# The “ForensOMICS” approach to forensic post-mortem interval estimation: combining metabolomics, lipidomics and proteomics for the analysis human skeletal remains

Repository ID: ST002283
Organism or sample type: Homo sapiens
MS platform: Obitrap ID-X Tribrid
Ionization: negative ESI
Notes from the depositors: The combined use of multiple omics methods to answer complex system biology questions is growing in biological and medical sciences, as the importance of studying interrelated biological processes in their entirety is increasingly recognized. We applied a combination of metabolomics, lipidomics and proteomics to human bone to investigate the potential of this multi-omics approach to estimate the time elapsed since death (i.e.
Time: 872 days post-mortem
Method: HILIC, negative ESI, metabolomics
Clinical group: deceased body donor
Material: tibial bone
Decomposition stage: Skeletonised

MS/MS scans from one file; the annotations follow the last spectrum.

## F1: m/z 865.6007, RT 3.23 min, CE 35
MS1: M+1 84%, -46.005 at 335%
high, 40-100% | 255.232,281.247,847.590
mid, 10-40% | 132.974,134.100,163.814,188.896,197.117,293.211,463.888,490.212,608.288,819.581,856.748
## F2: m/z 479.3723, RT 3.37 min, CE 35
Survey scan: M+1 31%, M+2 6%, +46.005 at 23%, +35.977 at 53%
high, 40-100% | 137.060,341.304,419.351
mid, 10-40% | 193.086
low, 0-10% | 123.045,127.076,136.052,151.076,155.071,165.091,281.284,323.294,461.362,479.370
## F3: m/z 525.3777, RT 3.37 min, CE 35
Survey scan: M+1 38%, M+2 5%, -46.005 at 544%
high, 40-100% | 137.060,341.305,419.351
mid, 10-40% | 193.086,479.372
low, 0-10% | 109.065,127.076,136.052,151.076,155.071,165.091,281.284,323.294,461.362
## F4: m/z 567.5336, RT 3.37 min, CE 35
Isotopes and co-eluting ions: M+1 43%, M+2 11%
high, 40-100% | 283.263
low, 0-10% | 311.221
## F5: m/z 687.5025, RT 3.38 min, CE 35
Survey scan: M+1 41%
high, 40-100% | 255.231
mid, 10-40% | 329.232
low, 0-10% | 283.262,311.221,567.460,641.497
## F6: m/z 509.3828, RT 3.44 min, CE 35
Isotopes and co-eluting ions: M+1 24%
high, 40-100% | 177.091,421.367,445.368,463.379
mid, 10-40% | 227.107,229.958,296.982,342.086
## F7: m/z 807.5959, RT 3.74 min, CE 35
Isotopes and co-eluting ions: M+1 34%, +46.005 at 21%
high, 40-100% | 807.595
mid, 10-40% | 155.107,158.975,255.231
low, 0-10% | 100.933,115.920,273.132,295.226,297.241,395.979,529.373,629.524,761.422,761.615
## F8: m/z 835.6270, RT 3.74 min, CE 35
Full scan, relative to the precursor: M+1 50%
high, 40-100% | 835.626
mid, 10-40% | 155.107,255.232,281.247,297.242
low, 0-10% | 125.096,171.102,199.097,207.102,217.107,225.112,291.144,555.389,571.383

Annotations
F1 (865.6007): The ion is C49H85O12-. Class: Glycerolipids. This ion alone may not settle the call.
Assigned peaks: 847.590 = C49H83O11-; 293.211 = C18H29O3-; 281.247 = C18H33O2-; 255.232 = C16H31O2-; 197.117 = C11H17O3-
F2 (479.3723): Ion formula probably C29H51O5-.
Assigned peaks: 479.370 = C29H51O5- precursor; 461.362 = C29H49O4-; 419.351 = C27H47O3-; 341.304 = C21H41O3-; 323.294 = C21H39O2-; 281.284 = C19H37O-; 193.086 = C11H13O3-; 165.091 = C10H13O2-; 155.071 = C8H11O3-; 151.076 = C9H11O2-; 137.060 = C8H9O2-; 127.076 = C7H11O2-; 123.045 = C7H7O2-
F3 (525.3777): The ion is C30H53O7-.
Assigned peaks: 479.372 = C29H51O5-; 461.362 = C29H49O4-; 419.351 = C27H47O3-; 341.305 = C21H41O3-; 323.294 = C21H39O2-; 281.284 = C19H37O-; 193.086 = C11H13O3-; 165.091 = C10H13O2-; 155.071 = C8H11O3-; 151.076 = C9H11O2-; 137.060 = C8H9O2-; 127.076 = C7H11O2-
F4 (567.5336): The ion is C36H71O4-.
Assigned peaks: 283.263 = C18H35O2-
F5 (687.5025): The ion is C38H71O10-.
Assigned peaks: 567.460 = C34H63O6-; 329.232 = C18H33O5-; 311.221 = C18H31O4-; 283.262 = C18H35O2-; 255.231 = C16H31O2-
F6 (509.3828): The ion is C30H53O6-.
Assigned peaks: 463.379 = C29H51O4-; 445.368 = C29H49O3-; 421.367 = C27H49O3-; 227.107 = C15H15O2-; 177.091 = C11H13O2-
F7 (807.5959): No annotation.
F8 (835.6270): The ion is C49H87O10-.
Assigned peaks: 835.626 = C49H87O10- precursor; 571.383 = C31H55O9-; 555.389 = C31H55O8-; 297.242 = C18H33O3-; 291.144 = C13H23O7-; 281.247 = C18H33O2-; 255.232 = C16H31O2-; 225.112 = C12H17O4-; 217.107 = C10H17O5-; 207.102 = C12H15O3-; 199.097 = C10H15O4-; 171.102 = C9H15O3-; 155.107 = C9H15O2-; 125.096 = C8H13O-
